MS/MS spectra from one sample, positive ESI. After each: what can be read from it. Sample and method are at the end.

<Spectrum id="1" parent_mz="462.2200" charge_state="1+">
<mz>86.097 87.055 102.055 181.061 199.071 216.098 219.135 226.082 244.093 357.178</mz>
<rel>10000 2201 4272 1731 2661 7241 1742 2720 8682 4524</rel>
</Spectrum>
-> Likely formula C18H31N5O9 ([M+H]+, ion C18H32N5O9+). Class: Polypeptides. Elutes at 0.6 min.

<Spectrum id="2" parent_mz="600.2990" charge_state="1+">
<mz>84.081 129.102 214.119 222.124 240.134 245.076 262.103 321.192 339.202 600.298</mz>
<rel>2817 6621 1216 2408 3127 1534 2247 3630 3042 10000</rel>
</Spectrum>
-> Peaks explained: 321.192 C16H25N4O3+, 240.134 C11H18N3O3+, 129.102 C6H13N2O+, 84.081 C5H10N+. Likely formula C25H41N7O10 ([M+H]+, ion C25H42N7O10+). Elutes at 0.6 min.
Possible structures for C25H41N7O10 [M+H]+ (probability): CC(C)C(NC(=O)C(CCCCN)NC(=O)C1CCC(=O)N1)C(=O)NC(CC(N)=O)C(=O)NC(CCC(=O)O)C(=O)O (in silico) 13% | none of these 87%

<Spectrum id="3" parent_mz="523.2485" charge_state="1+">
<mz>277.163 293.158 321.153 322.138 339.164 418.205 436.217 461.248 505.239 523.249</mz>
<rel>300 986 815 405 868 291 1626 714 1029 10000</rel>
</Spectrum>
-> Likely formula C21H36N6O8 ([M+Na]+, ion C21H36N6NaO8+). Class: Polypeptides. Elutes at 0.7 min.

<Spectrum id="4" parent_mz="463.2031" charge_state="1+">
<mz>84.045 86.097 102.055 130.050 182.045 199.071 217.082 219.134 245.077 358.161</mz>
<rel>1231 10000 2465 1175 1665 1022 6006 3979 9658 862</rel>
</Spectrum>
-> Likely formula C18H30N4O10 ([M+H]+, ion C18H31N4O10+). Class: Polypeptides. Elutes at 0.7 min.
Possible structures for C18H30N4O10 [M+H]+ (probability): CC(C)CC(NC(=O)C(CCC(=O)O)NC(=O)C(N)CC(=O)O)C(=O)NC(CO)C(=O)O (in silico) 6% | CCC(C)C(NC(=O)C(CCC(=O)O)NC(=O)C(N)CC(=O)O)C(=O)NC(CO)C(=O)O (in silico) 4% | none of these 90%

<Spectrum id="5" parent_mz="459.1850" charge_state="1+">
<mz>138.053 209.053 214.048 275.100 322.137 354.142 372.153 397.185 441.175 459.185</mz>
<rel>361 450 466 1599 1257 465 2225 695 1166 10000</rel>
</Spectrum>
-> Likely formula C20H28N4O7 ([M+Na]+, ion C20H28N4NaO7+). Class: Polypeptides. Elutes at 0.7 min.

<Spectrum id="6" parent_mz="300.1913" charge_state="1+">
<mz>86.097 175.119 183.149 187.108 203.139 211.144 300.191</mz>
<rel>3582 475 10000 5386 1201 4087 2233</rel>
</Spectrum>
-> Likely formula C14H25N3O4 ([M+H]+, ion C14H26N3O4+). Elutes at 0.7 min.

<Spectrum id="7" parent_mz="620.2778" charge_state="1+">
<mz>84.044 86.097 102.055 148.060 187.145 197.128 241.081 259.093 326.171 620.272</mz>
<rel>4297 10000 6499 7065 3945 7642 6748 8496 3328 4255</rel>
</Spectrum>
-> Fragment formulas: 259.093 C10H15N2O6+, 197.128 C10H17N2O2+, 148.060 C5H10NO4+, 86.097 C5H12N+. Likely formula C25H41N5O13 ([M+H]+, ion C25H42N5O13+). Class: Polypeptides. Elutes at 0.7 min.
Possible structures for C25H41N5O13 [M+H]+ (probability): CC(C)CC(N)C(=O)NC(C(=O)NC(CCC(=O)O)C(=O)NC(CCC(=O)O)C(=O)NC(CCC(=O)O)C(=O)O)C(C)O (in silico) 9% | CCC(C)C(N)C(=O)NC(C(=O)NC(CCC(=O)O)C(=O)NC(CCC(=O)O)C(=O)NC(CCC(=O)O)C(=O)O)C(C)O (in silico) 4% | none of these 87%

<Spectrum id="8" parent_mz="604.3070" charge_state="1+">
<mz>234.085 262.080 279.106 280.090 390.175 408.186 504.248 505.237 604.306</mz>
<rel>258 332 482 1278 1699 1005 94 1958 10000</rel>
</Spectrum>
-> Likely formula C26H43N7O8 ([M+Na]+, ion C26H43N7NaO8+). Elutes at 0.8 min.
Possible structures for C26H43N7O8 [M+Na]+ (probability): CC(C)C(NC(=O)C1CCCN1C(=O)C(CCCCN)NC(=O)C(CCC(N)=O)NC(=O)C1CCC(=O)N1)C(=O)O (in silico) 14% | none of these 86%

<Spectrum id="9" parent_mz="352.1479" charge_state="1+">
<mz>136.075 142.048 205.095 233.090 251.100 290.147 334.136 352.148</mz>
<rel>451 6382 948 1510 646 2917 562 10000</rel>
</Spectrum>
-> Fragments: 290.147 C13H21N3NaO3+, 233.090 C10H14N2NaO3+, 205.095 C9H14N2NaO2+, 142.048 C4H9NNaO3+. Likely formula C14H23N3O6 ([M+Na]+, ion C14H23N3NaO6+). Elutes at 0.8 min.

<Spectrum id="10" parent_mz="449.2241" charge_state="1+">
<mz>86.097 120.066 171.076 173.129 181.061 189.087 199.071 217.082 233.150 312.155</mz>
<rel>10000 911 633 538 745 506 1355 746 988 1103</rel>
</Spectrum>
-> Fragment formulas: 199.071 C8H11N2O4+, 86.097 C5H12N+. Likely formula C18H32N4O9 ([M+H]+, ion C18H33N4O9+). Class: Polypeptides. Elutes at 0.8 min.
Possible structures for C18H32N4O9 [M+H]+ (probability): CCC(C)C(NC(=O)C(CO)NC(=O)C(N)CCC(=O)O)C(=O)NC(C(=O)O)C(C)O (in silico) 9% | CC(C)CC(NC(=O)C(CO)NC(=O)C(N)CCC(=O)O)C(=O)NC(C(=O)O)C(C)O (in silico) 3% | none of these 88%

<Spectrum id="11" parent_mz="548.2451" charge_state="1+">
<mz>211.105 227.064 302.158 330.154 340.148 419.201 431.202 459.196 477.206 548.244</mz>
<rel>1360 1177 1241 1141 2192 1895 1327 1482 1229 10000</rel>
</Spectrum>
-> Likely formula C22H35N7O8 ([M+Na]+, ion C22H35N7NaO8+). Class: Polypeptides. Elutes at 0.9 min.

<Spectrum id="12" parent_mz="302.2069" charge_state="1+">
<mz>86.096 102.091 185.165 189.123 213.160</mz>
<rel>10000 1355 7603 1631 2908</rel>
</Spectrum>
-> Fragments: 213.160 C11H21N2O2+, 185.165 C10H21N2O+, 86.096 C5H12N+. Likely formula C14H27N3O4 ([M+H]+, ion C14H28N3O4+). Class: Polypeptides. Elutes at 0.9 min.

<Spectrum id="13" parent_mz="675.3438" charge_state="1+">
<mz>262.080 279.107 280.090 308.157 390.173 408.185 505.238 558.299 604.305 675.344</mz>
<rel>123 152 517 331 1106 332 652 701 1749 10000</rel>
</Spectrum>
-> Likely formula C29H48N8O9 ([M+Na]+, ion C29H48N8NaO9+). Class: Polypeptides. This ion alone may not settle the call. Elutes at 0.9 min.

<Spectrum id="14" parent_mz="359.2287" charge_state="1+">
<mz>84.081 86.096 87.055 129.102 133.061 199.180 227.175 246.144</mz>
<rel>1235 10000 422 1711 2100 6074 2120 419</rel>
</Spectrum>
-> Likely formula C16H30N4O5 ([M+H]+, ion C16H31N4O5+). Class: Polypeptides. Elutes at 0.9 min.

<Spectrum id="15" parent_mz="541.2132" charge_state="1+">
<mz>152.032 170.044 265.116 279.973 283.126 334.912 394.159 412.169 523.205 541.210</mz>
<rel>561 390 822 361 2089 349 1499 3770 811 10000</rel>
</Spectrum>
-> Likely formula C21H34N4O11 ([M+Na]+, ion C21H34N4NaO11+). Elutes at 1.0 min.

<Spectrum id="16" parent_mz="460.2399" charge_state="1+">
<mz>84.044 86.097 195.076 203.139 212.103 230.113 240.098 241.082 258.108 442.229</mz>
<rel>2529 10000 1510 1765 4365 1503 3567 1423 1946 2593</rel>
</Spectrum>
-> Likely formula C19H33N5O8 ([M+H]+, ion C19H34N5O8+). Class: Polypeptides. Elutes at 1.0 min.

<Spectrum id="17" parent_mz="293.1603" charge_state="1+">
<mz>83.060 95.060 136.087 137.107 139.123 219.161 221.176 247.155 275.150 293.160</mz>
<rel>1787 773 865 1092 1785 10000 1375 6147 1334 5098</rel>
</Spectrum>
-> Ion formula C14H21N4O3+; adduct and structure open. Elutes at 1.0 min.
Possible structures for C14H20N4O3 [M+H]+ (probability): CC(C)CC1NC=CN(C(Cc2cnc[nH]2)C(=O)O)C1=O (in silico) 10% | none of these 90%

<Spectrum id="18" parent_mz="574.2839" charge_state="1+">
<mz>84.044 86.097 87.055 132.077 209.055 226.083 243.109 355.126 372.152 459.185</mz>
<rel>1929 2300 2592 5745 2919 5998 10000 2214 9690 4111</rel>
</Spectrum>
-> Fragment formulas: 372.152 C14H22N5O7+, 243.109 C9H15N4O4+, 226.083 C9H12N3O4+, 132.077 C4H10N3O2+. Likely formula C23H39N7O10 ([M+H]+, ion C23H40N7O10+). Elutes at 1.1 min.

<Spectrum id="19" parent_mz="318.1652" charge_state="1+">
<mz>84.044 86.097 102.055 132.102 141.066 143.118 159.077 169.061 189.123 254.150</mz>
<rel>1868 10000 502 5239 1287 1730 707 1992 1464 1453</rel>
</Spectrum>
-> Likely formula C13H23N3O6 ([M+H]+, ion C13H24N3O6+). Elutes at 1.1 min.
Possible structures for C13H23N3O6 [M+H]+ (probability): Glu-Gly-Leu, CC(C)CC(NC(=O)CNC(=O)C(N)CCC(=O)O)C(=O)O 16% | Glu-Gly-Ile, CCC(C)C(NC(=O)CNC(=O)C(N)CCC(=O)O)C(=O)O 8% | none of these 76%

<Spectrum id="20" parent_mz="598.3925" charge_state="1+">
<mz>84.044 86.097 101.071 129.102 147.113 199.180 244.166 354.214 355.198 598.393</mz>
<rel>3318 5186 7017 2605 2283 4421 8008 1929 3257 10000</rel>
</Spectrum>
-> Likely formula C28H51N7O7 ([M+H]+, ion C28H52N7O7+). Elutes at 1.1 min.

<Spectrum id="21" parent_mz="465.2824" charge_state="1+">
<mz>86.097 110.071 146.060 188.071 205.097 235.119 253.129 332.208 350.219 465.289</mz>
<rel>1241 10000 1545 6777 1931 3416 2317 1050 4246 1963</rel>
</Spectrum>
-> Likely formula C22H36N6O5 ([M+H]+, ion C22H37N6O5+). Class: Polypeptides. Elutes at 1.2 min.

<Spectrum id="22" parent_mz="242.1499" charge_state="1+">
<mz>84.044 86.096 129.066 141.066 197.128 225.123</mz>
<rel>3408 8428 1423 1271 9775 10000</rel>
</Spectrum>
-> Peaks explained: 225.123 C11H17N2O3+, 197.128 C10H17N2O2+, 86.096 C5H12N+. Ion formula C11H20N3O3+; adduct and structure open. Class: Carboxylic acids and derivatives. Elutes at 1.3 min.

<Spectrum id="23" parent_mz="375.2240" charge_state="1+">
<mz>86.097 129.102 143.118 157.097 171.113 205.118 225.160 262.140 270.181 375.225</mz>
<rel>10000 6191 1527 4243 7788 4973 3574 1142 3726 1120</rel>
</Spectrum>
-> Likely formula C16H30N4O6 ([M+H]+, ion C16H31N4O6+). Class: Polypeptides. Elutes at 1.3 min.
Possible structures for C16H30N4O6 [M+H]+ (probability): CCC(C)C(N)C(=O)NCC(=O)NC(C(=O)NC(CO)C(=O)O)C(C)C (in silico) 6% | CC(C)CC(N)C(=O)NCC(=O)NC(C(=O)NC(CO)C(=O)O)C(C)C (in silico) 5% | none of these 89%

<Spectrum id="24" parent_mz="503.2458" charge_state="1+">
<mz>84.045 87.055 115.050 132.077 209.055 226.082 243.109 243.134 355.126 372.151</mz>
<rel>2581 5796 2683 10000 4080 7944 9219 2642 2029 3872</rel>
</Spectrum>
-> Likely formula C20H34N6O9 ([M+H]+, ion C20H35N6O9+). Class: Polypeptides. Elutes at 1.3 min.
Possible structures for C20H34N6O9 [M+H]+ (probability): CC(C)CC(NC(=O)C(CCC(=O)O)NC(=O)C(CCC(N)=O)NC(=O)C(N)CC(N)=O)C(=O)O (in silico) 8% | CCC(C)C(NC(=O)C(CCC(=O)O)NC(=O)C(CCC(N)=O)NC(=O)C(N)CC(N)=O)C(=O)O (in silico) 3% | none of these 89%

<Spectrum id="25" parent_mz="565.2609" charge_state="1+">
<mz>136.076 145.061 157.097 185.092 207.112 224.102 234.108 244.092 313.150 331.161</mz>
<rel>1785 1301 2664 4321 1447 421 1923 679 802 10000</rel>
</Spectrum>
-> Likely formula C25H36N6O9 ([M+H]+, ion C25H37N6O9+). Elutes at 1.3 min.
Possible structures for C25H36N6O9 [M+H]+ (probability): CC(N)C(=O)NC(Cc1ccc(O)cc1)C(=O)N1CCCC1C(=O)NC(CO)C(=O)NCC(=O)NC(C)C(=O)O (in silico) 10% | CC(NC(=O)CNC(=O)C(CO)NC(=O)C1CCCN1C(=O)C(C)NC(=O)C(N)Cc1ccc(O)cc1)C(=O)O (in silico) 3% | none of these 87%

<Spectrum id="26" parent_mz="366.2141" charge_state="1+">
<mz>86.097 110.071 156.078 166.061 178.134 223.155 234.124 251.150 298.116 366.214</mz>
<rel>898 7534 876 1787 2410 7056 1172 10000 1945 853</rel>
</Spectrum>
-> Likely formula C17H27N5O4 ([M+H]+, ion C17H28N5O4+). Elutes at 1.3 min.
Possible structures for C17H27N5O4 [M+H]+ (probability): CC(C)CC(NC(=O)C(N)Cc1cnc[nH]1)C(=O)N1CCCC1C(=O)O 44% | CCC(C)C(NC(=O)C(N)Cc1cnc[nH]1)C(=O)N1CCCC1C(=O)O 16% | none of these 40%

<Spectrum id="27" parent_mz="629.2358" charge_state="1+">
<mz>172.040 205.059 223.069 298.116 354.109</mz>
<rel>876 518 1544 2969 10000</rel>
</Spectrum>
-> No annotation. Elutes at 1.4 min.

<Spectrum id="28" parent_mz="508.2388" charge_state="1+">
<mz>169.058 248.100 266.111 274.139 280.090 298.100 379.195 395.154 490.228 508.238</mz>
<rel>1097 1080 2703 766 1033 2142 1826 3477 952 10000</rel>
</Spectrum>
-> Peaks explained: 395.154 C15H24N4NaO7+, 266.111 C10H17N3NaO4+. Likely formula C21H35N5O8 ([M+Na]+, ion C21H35N5NaO8+). Elutes at 1.5 min.

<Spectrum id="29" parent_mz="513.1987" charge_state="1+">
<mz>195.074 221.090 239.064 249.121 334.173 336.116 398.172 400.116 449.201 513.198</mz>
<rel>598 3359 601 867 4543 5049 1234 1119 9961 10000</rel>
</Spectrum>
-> Fragments: 449.201 C19H30N4NaO7+, 336.116 C13H19N3NaO6+, 334.173 C15H25N3NaO4+, 221.090 C9H14N2NaO3+. Likely formula C20H34N4O8S ([M+Na]+, ion C20H34N4NaO8S+). Class: Polypeptides. Elutes at 1.5 min.

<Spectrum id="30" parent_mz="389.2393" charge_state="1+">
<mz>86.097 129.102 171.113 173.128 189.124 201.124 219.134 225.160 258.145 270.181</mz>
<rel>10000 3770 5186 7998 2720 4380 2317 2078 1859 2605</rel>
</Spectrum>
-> Likely formula C17H32N4O6 ([M+H]+, ion C17H33N4O6+). Class: Polypeptides. Elutes at 1.6 min.

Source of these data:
Listed for the study as a whole: Pseudomonas, Bacillus
MS platform: Q Exactive
Time: 24 hours
Strain: 1606
Medium: LB
Dataset: Pseud Bac timecourse
Repository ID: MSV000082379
